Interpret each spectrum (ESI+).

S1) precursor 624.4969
409.3775 (999, C30H49+), 177.1607 (237), 410.3791 (152), 205.1920 (127), 191.1787 (109, C14H23+), 231.2097 (96, C17H27+), 203.1746 (87), 259.2390 (73, C19H31+), 217.1911 (71), 137.1305 (67, C10H17+), 219.2072 (63), 95.0829 (50), 179.1777 (41, C13H23+), 149.1298 (41)
Assignment: Ion C40H66NO4+, likely [M+NH4]+ of C40H62O4; structure open. RT 19.0 min.

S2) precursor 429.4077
429.4081 (999, C30H53O+ precursor), 191.1777 (423, C14H23+), 411.3974 (240, C30H51+), 95.0843 (186, C7H11+), 109.0994 (145, C8H13+), 207.2120 (121, C15H27+), 123.1158 (118, C9H15+), 111.1165 (108, C8H15+), 137.1300 (92), 151.1477 (89, C11H19+), 203.1813 (75, C15H23+), 165.1628 (68, C12H21+), 412.4013 (64), 149.1297 (61), 121.1037 (54), 207.1740 (53, C14H23O+), 97.1000 (51, C7H13+), 221.2249 (51, C16H29+), 219.2060 (50), 135.1143 (50), 161.1301 (49), 192.1826 (49)
Assignment: The ion is C30H53O+. RT 19.1 min.

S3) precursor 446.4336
191.1784 (999, C14H23+), 411.3959 (943, C30H51+), 429.4052 (715, C30H53O+), 369.3496 (353, C27H45+), 203.1768 (246, C15H23+), 412.4013 (192), 221.2226 (167), 430.4059 (162), 95.0847 (149, C7H11+), 189.1605 (136), 370.3554 (109), 137.1330 (94, C10H17+), 109.1007 (91, C8H13+), 192.1783 (90), 111.1133 (89), 217.1931 (82, C16H25+), 135.1214 (76), 123.1144 (75), 207.2103 (73, C15H27+), 97.0998 (70, C7H13+), 121.0999 (64), 163.1496 (62, C12H19+)
Assignment: Ion C30H56NO+, likely [M+NH4]+ of C30H52O; structure open. RT 19.2 min.

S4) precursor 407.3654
407.3629 (999, C30H47+ precursor), 203.1767 (309, C15H23+), 95.0836 (171, C7H11+), 201.1602 (150), 149.1310 (132), 205.1938 (128, C15H25+), 121.0993 (127), 169.1214 (123), 191.1774 (122, C14H23+), 217.1947 (118, C16H25+), 147.1161 (108, C11H15+), 255.2052 (92), 137.1328 (79, C10H17+), 109.1004 (75, C8H13+), 269.2206 (75), 135.1133 (64), 189.1613 (64, C14H21+), 177.1622 (59, C13H21+), 257.2225 (57), 107.0833 (53), 81.0682 (52, C6H9+), 161.1329 (52)
Assignment: The ion is C30H47+. RT 19.2 min.

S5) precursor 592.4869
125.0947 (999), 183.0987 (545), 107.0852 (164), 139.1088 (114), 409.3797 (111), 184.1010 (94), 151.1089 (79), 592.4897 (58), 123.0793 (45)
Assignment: No annotation. RT 19.3 min.

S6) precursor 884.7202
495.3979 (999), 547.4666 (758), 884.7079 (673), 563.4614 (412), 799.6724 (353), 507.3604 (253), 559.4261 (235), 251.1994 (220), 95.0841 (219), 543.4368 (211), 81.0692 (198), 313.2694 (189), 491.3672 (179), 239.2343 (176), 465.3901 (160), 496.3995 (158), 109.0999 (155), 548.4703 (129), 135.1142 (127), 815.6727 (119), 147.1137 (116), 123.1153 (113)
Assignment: Not annotated. RT 19.4 min.

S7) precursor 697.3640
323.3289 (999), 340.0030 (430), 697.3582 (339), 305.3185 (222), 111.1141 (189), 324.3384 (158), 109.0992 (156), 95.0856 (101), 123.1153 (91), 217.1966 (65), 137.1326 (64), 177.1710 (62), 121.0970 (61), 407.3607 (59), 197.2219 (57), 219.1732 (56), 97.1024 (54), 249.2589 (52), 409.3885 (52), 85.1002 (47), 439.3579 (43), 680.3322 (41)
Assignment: Not annotated. RT 19.5 min.

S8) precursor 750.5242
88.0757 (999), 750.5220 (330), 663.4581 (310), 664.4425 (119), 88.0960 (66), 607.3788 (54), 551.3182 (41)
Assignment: Not annotated. RT 19.5 min.

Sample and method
Organism or sample type: Euphorbia milii
MS platform: Maxis II q-TOF
Preparation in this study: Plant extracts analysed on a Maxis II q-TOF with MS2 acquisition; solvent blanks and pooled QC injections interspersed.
Dataset: Various plant parts
Tags: Euphorbia, LC-MS
